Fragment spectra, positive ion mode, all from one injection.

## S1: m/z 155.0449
56.050=0.03 <C3H6N+ loss of C3HNO3>
68.050=0.14 <C4H6N+ loss of C2HNO3>
69.033=0.03 <C4H5O+ loss of C2H2N2O2>
84.044=0.30 <C4H6NO+ loss of C2HNO2>
94.029=0.02 <C5H4NO+ loss of CH3NO2>
95.060=0.09
109.040=0.02 <C5H5N2O+ loss of CH2O2>
109.076=0.02
110.024=0.03 <C5H4NO2+ loss of CH3NO>
112.039=0.23 <C5H6NO2+ loss of HNCO>
127.050=0.05 <C5H7N2O2+ loss of CO>
128.034=0.01 <C5H6NO3+ loss of HCN>
130.050=0.03
137.071=0.25
155.045=1.00 <C6H7N2O3+ (precursor)>
Result: Ion formula C6H7N2O3+; adduct and structure open. (p = 1.00). Observed at 2.7 min.
Possible structures for C6H6N2O3 [M+H]+ (probability): 2-(2,4-dioxo-1H-pyrimidin-5-yl)acetaldehyde, O=CCc1c[nH]c(=O)[nH]c1=O (11%) | not listed (89%)

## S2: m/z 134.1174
71.049=0.04 <C4H7O+ loss of C2H9NO>
72.081=0.07 <C4H10N+ loss of C2H6O2>
74.024=0.31
86.096=0.83 <C5H12N+ loss of CH4O2>
88.039=0.22
116.107=0.05 <C6H14NO+ loss of H2O>
134.117=1.00 <C6H16NO2+ (precursor)>
Result: Ion formula C6H16NO2+; adduct and structure open. (p = 1.00). Observed at 2.7 min.

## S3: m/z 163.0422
69.034=1.00 <C4H5O+ loss of C2H6O2S>
81.033=0.05 <C5H5O+ loss of CH6O2S>
87.026=0.07 <C4H7S+ loss of C2H4O3>
117.037=0.05 <C5H9OS+ loss of CH2O2>
133.032=0.15 <C5H9O2S+ loss of CH2O>
136.062=0.08
163.042=0.13 <C6H11O3S+ (precursor)>
Result: Tentative composition C6H11O3S+. (p = 0.82). Observed at 2.7 min.

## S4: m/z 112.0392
69.045=0.01
70.029=0.01 <C3H4NO+ loss of C2H2O>
95.024=0.03
95.036=0.17 <C5H5NO+•>
112.039=1.00 <C5H6NO2+ (precursor)>
Result: Ion formula C5H6NO2+; adduct and structure open. (p = 1.00). Observed at 2.7 min.
Possible structures for C5H5NO2 [M+H]+ (probability): 1-oxidopyridin-1-ium-3-ol, [O-][n+]1cccc(O)c1 (14%) | [O-][n+]1ccc(O)cc1 (in silico) (5%) | N-pyran-4-ylidenehydroxylamine, ON=c1ccocc1 (5%) | not listed (76%)

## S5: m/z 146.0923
86.060=0.05 <C4H8NO+ loss of CH4N2O>
87.044=0.08 <C4H7O2+ loss of CH5N3>
101.060=0.11
104.071=1.00 <C4H10NO2+ loss of CH2N2>
128.107=0.05
146.092=0.69 <C5H12N3O2+ (precursor)>
Result: Ion formula C5H12N3O2+; adduct and structure open. (p = 1.00). Observed at 2.7 min.

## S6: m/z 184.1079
71.060=0.24 <C3H7N2+ loss of C5H7NO2>
86.060=0.06 <C4H8NO+ loss of C4H6N2O>
125.071=0.21 <C6H9N2O+ loss of C2H5NO>
138.055=0.02 <C7H8NO2+ loss of CH6N2>
156.113=0.19 <C7H14N3O+ loss of CO>
184.108=1.00 <C8H14N3O2+ (precursor)>
Result: Likely formula C8H13N3O2 ([M+H]+, ion C8H14N3O2+). (p = 0.73). Observed at 2.7 min.

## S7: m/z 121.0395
55.018=0.05 <C3H3O+ loss of C3H2N2>
65.039=0.04 <C5H5+ loss of CN2O>
66.034=0.02 <C4H4N+ loss of C2HNO>
91.054=0.02
93.045=0.31 <C5H5N2+ loss of CO>
93.070=0.04
94.065=0.01
121.040=1.00 <C6H5N2O+ (precursor)>
Result: Ion formula C6H5N2O+; adduct and structure open. (p = 1.00). Observed at 2.7 min.
Possible structures for C6H6N2O2 [M+H-H2O]+ (probability): Urocanic acid, O=C(O)C=Cc1cnc[nH]1 (30%) | not listed (70%)

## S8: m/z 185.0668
70.065=0.09 <C4H8N+ loss of C2HN3O3>
71.024=0.10 <C2H3N2O+ loss of C4H6N2O2>
71.060=0.12 <C3H7N2+ loss of C3H2N2O3>
72.064=0.08
114.030=0.10 <C3H4N3O2+ loss of C3H5NO>
125.071=0.05
126.075=0.10
126.091=0.08
139.087=0.06
142.025=0.51 <C4H4N3O3+ loss of C2H5N>
157.072=1.00 <C5H9N4O2+ loss of CO>
157.117=0.11
167.056=1.00 <C6H7N4O2+ loss of H2O>
185.067=0.09 <C6H9N4O3+ (precursor)>
Result: Likely formula C6H8N4O3 ([M+H]+, ion C6H9N4O3+). (p = 0.85). Observed at 2.7 min.

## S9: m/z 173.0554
99.055=0.10 <C4H7N2O+ loss of C2H2O3>
127.050=1.00 <C5H7N2O2+ loss of CH2O2>
155.045=0.05 <C6H7N2O3+ loss of H2O>
173.056=0.50 <C6H9N2O4+ (precursor)>
Result: Likely formula C6H8N2O4 ([M+H]+, ion C6H9N2O4+). (p = 0.91). Observed at 2.7 min.

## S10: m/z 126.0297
55.029=0.46 <C2H3N2+ loss of C2HNO2>
56.050=0.03
70.040=0.29
70.065=0.03
80.049=0.05
84.044=0.08
84.081=0.02
98.035=0.38 <C3H4N3O+ loss of CO>
98.060=0.04
99.019=0.04 <C3H3N2O2+ loss of HCN>
108.019=0.02 <C4H2N3O+ loss of H2O>
108.044=0.36
109.003=0.02 <C4HN2O2+ loss of NH3>
126.030=1.00 <C4H4N3O2+ (precursor)>
Result: Likely formula C4H3N3O2 ([M+H]+, ion C4H4N3O2+). (p = 0.97). Observed at 2.7 min.
Possible structures for C4H3N3O2 [M+H]+ (probability): 5-iminopyrimidine-2,4-dione, N=C1C=NC(=O)NC1=O (11%) | NC1=NC(=O)C(=O)N=C1 (in silico) (4%) | O=c1[nH]c2conc2[nH]1 (in silico) (3%) | 4,6-dihydroimidazo[4,5-d][1,3]oxazol-5-one, O=c1[nH]c2ncoc2[nH]1 (3%) | not listed (79%)

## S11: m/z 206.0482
56.050=0.06
88.039=0.11
102.055=0.14 <C4H8NO2+ loss of C3H4O2S>
105.001=0.07 <C3H5O2S+ loss of C4H7NO2>
108.044=0.05
114.037=0.11 <C5H8NS+ loss of C2H4O4>
116.052=0.05
126.055=0.13 <C6H8NO2+ loss of CH4O2S>
134.045=0.06
160.043=1.00 <C6H10NO2S+ loss of CH2O2>
169.036=0.05
206.049=0.09 <C7H12NO4S+ (precursor)>
Result: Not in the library, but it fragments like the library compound (CC(NC(CS)C(=O)O)C(=O)O) offset by +12.0000 = +C. 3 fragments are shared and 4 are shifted. Ion C7H12NO4S+, neutral C7H11NO4S. Treat the relationship as a lead only. Observed at 2.8 min.

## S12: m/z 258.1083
82.065=0.25 <C5H8N+ loss of C5H8N2O5>
84.044=0.43 <C4H6NO+ loss of C6H10N2O4>
85.028=0.20 <C4H5O2+ loss of C6H11N3O3>
126.066=0.85 <C5H8N3O+ loss of C5H8O4>
128.071=1.00 <C6H10NO2+ loss of C4H6N2O3>
129.066=0.09 <C5H9N2O2+ loss of C5H7NO3>
130.050=0.19 <C5H8NO3+ loss of C5H8N2O2>
131.034=0.08 <C5H7O4+ loss of C5H9N3O>
147.076=0.06 <C5H11N2O3+ loss of C5H5NO2>
195.077=0.06 <C9H11N2O3+ loss of CH5NO2>
212.091=0.64
223.071=0.06 <C10H11N2O4+ loss of H2O + NH3>
230.102=0.09
241.082=0.20 <C10H13N2O5+ loss of NH3>
Result: Likely formula C10H15N3O5 ([M+H]+, ion C10H16N3O5+). (p = 0.91). Observed at 2.8 min.

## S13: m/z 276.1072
55.054=0.03 <C4H7+>
67.054=0.03 <C5H7+>
83.049=0.05 <C5H7O+ loss of C6H11NO6>
84.044=0.04 <C4H6NO+ loss of C7H12O6>
84.081=0.03 <C5H10N+ loss of C6H8O7>
85.028=0.08 <C4H5O2+ loss of C7H13NO5>
85.065=0.11 <C5H9O+ loss of C6H9NO6>
100.076=0.03 <C5H10NO+ loss of C6H8O6>
101.060=0.02 <C5H9O2+ loss of C6H9NO5>
102.055=0.03 <C4H8NO2+ loss of C7H10O5>
111.044=0.04 <C6H7O2+ loss of C5H11NO5>
128.070=0.12 <C6H10NO2+ loss of C5H8O5>
129.054=0.11 <C6H9O3+ loss of C5H9NO4>
130.050=0.08 <C5H8NO3+ loss of C6H10O4>
138.091=0.13 <C8H12NO+ loss of C3H6O6>
148.060=0.06 <C5H10NO4+ loss of C6H8O3>
157.050=0.04 <C7H9O4+ loss of C4H9NO3>
158.053=0.06
166.086=0.13 <C9H12NO2+ loss of C2H6O5>
168.102=0.04 <C9H14NO2+ loss of C2H4O5>
184.097=0.29 <C9H14NO3+ loss of C2H4O4>
186.113=0.06 <C9H16NO3+ loss of C2H2O4>
212.091=0.17 <C10H14NO4+ loss of CH2O2 + H2O>
214.107=0.13 <C10H16NO4+ loss of CH2O3>
230.102=0.55 <C10H16NO5+ loss of CH2O2>
258.097=0.42 <C11H16NO6+ loss of H2O>
276.108=1.00 <C11H18NO7+ (precursor)>
Result: Ion formula C11H18NO7+; adduct and structure open. (p = 1.00). Observed at 2.8 min.

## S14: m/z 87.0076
68.997=1.00 <C3HO2+ loss of H2O>
69.034=0.09
69.070=0.09
87.008=0.21 <C3H3O3+ (precursor)>
Result: Ion formula C3H3O3+; adduct and structure open. (p = 0.99). Observed at 2.8 min.

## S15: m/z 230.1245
188.103=0.94 <C7H14N3O3+ loss of CH2N2>
213.098=0.52 <C8H13N4O3+ loss of NH3>
230.124=1.00 <C8H16N5O3+ (precursor)>
Result: Ion formula C8H16N5O3+; adduct and structure open. (p = 0.95). Observed at 2.8 min.

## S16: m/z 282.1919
84.081=0.02 <C5H10N+ loss of C8H14N4O2>
100.076=0.27 <C5H10NO+ loss of C8H14N4O>
138.103=0.05 <C7H12N3+ loss of C6H12N2O2>
148.087=0.12 <C8H10N3+ loss of C5H14N2O2>
150.077=0.04 <C6H8N5+ loss of C7H16O2>
153.065=0.02 <C7H9N2O2+ loss of C6H15N3>
154.049=0.02
164.106=0.02
165.114=0.03 <C8H13N4+ loss of C5H11NO2>
166.097=0.27 <C8H12N3O+ loss of C5H12N2O>
169.134=0.05 <C9H17N2O+ loss of C4H7N3O>
172.060=0.04
183.124=0.11 <C8H15N4O+ loss of C5H9NO>
197.140=0.02 <C9H17N4O+ loss of C4H7NO>
200.055=0.03
218.066=0.07
223.154=0.03 <C11H19N4O+ loss of C2H5NO>
240.171=0.02 <C12H22N3O2+ loss of CH2N2>
246.041=0.01
264.182=0.36 <C13H22N5O+ loss of H2O>
265.166=0.03 <C13H21N4O2+ loss of NH3>
282.192=1.00 <C13H24N5O2+ (precursor)>
Result: Ion formula C13H24N5O2+; adduct and structure open. (p = 0.95). Observed at 2.9 min.

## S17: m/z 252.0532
113.023=0.07 <C5H5O3+ loss of C3H9NO3S>
163.006=1.00 <C5H7O4S+ loss of C3H7NO2>
170.027=0.08 <C7H8NO2S+ loss of CH6O4>
188.038=0.05 <C7H10NO3S+ loss of CH2O2 + H2O>
198.022=0.08 <C8H8NO3S+ loss of 3 H2O>
206.048=0.09 <C7H12NO4S+ loss of CH2O2>
216.033=0.09 <C8H10NO4S+ loss of 2 H2O>
235.027=0.36 <C8H11O6S+ loss of NH3>
252.053=0.15 <C8H14NO6S+ (precursor)>
Result: Ion formula C8H14NO6S+; adduct and structure open. (p = 1.00). Observed at 2.9 min.

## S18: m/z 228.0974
70.065=0.27 <C4H8N+ loss of C5H6N2O4>
71.049=0.08 <C4H7O+ loss of C5H7N3O3>
96.044=0.47 <C5H6NO+ loss of C4H8N2O3>
111.055=0.03 <C5H7N2O+ loss of C4H7NO3>
114.066=0.09 <C4H8N3O+ loss of C5H6O3>
115.039=0.03 <C5H7O3+ loss of C4H7N3O>
138.103=0.23 <C7H12N3+ loss of C2H2O4>
139.050=0.03 <C6H7N2O2+ loss of C3H7NO2>
154.098=0.04 <C7H12N3O+ loss of C2H2O3>
166.097=0.77 <C8H12N3O+ loss of CH2O3>
182.093=0.07 <C8H12N3O2+ loss of CH2O2>
184.108=0.07 <C8H14N3O2+ loss of CO2>
228.098=1.00 <C9H14N3O4+ (precursor)>
Result: Ion formula C9H14N3O4+; adduct and structure open. (p = 0.98). Observed at 2.9 min.

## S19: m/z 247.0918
84.044=0.40 <C4H6NO+ loss of C5H9NO5>
84.081=0.76 <C5H10N+ loss of C4H5NO6>
100.039=0.09 <C4H6NO2+ loss of C5H9NO4>
101.023=0.13 <C4H5O3+ loss of C5H10N2O3>
101.071=0.05 <C4H9N2O+ loss of C5H6O5>
102.055=0.05 <C4H8NO2+ loss of C5H7NO4>
118.050=0.55 <C4H8NO3+ loss of C5H7NO3>
129.066=0.12 <C5H9N2O2+ loss of C4H6O4>
129.102=0.12 <C6H13N2O+ loss of C3H2O5>
130.050=1.00 <C5H8NO3+ loss of C4H7NO3>
130.086=0.24 <C6H12NO2+ loss of C3H3NO4>
138.055=0.15 <C7H8NO2+ loss of C2H7NO4>
147.076=0.13 <C5H11N2O3+ loss of C4H4O3>
147.113=0.07 <C6H15N2O2+ loss of C3O4>
166.050=0.22 <C8H8NO3+ loss of CH7NO3>
183.113=0.07
184.061=0.18 <C8H10NO4+ loss of CH5NO2>
184.097=0.80
201.087=0.06 <C8H13N2O4+ loss of CH2O2>
201.123=0.07
211.071=0.07 <C9H11N2O4+ loss of 2 H2O>
211.107=0.13
212.055=0.25 <C9H10NO5+ loss of H2O + NH3>
229.082=0.10 <C9H13N2O5+ loss of H2O>
229.118=0.06
230.065=0.05 <C9H12NO6+ loss of NH3>
247.092=0.06 <C9H15N2O6+ (precursor)>
Result: Likely formula C9H14N2O6 ([M+H]+, ion C9H15N2O6+). (p = 0.99). Observed at 2.9 min.
Possible structures for C9H14N2O6 [M+H]+ (probability): succinylglutamine, NC(=O)CCC(NC(=O)CCC(=O)O)C(=O)O (43%) | 2-[(4-amino-4-oxobutanoyl)amino]pentanedioic acid, NC(=O)CCC(=O)NC(CCC(=O)O)C(=O)O (8%) | not listed (49%)

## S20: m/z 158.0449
55.018=0.06 <C3H3O+ loss of C3H5NO3>
70.065=0.05 <C4H8N+ loss of C2O4>
84.044=0.63 <C4H6NO+ loss of C2H2O3>
88.039=0.42 <C3H6NO2+ loss of C3H2O2>
97.008=0.07
98.060=0.08
98.071=0.11
98.096=0.07
100.039=0.08 <C4H6NO2+ loss of C2H2O2>
106.992=0.09
111.968=0.04
112.039=1.00 <C5H6NO2+ loss of CH2O2>
112.075=0.09
112.112=0.42
125.002=0.24
130.050=0.33 <C5H8NO3+ loss of CO>
140.034=0.07 <C6H6NO3+ loss of H2O>
140.071=0.12
140.107=0.08
158.045=0.07 <C6H8NO4+ (precursor)>
Result: Ion formula C6H8NO4+; adduct and structure open. (p = 1.00). Observed at 3.0 min.
Possible structures for C6H9NO5 [M+H-H2O]+ (probability): succinylglycine, O=C(O)CCC(=O)NCC(=O)O (40%) | not listed (60%)

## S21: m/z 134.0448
74.024=1.00 <C2H4NO2+ loss of C2H4O2>
88.039=0.71 <C3H6NO2+ loss of CH2O2>
116.034=0.10 <C4H6NO3+ loss of H2O>
134.045=0.06 <C4H8NO4+ (precursor)>
Result: Ion formula C4H8NO4+; adduct and structure open. (p = 1.00). Observed at 3.0 min.

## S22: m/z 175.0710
72.081=0.20 <C4H10N+ loss of C2HNO4>
86.060=0.14 <C4H8NO+ loss of C2H3NO3>
114.055=1.00 <C5H8NO2+ loss of CH3NO2>
115.039=0.08 <C5H7O3+ loss of CH4N2O>
140.071=0.05
175.072=0.06 <C6H11N2O4+ (precursor)>
Result: Likely formula C6H10N2O4 ([M+H]+, ion C6H11N2O4+). (p = 0.97). Observed at 3.0 min.
Possible structures for C6H10N2O4 [M+H]+ (probability): 5-(carbamoylamino)-5-oxopentanoic acid, NC(=O)NC(=O)CCCC(=O)O (25%) | 5-(carbamoylamino)-2-oxopentanoic acid, NC(=O)NCCCC(=O)C(=O)O (5%) | not listed (70%)

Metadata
Organism or sample type: Homo sapiens
Treatment: nonsmokers
Material: urine
Method: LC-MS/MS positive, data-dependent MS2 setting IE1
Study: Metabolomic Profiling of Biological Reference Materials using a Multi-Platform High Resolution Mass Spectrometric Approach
Keywords: Metabolomics, Biofluid
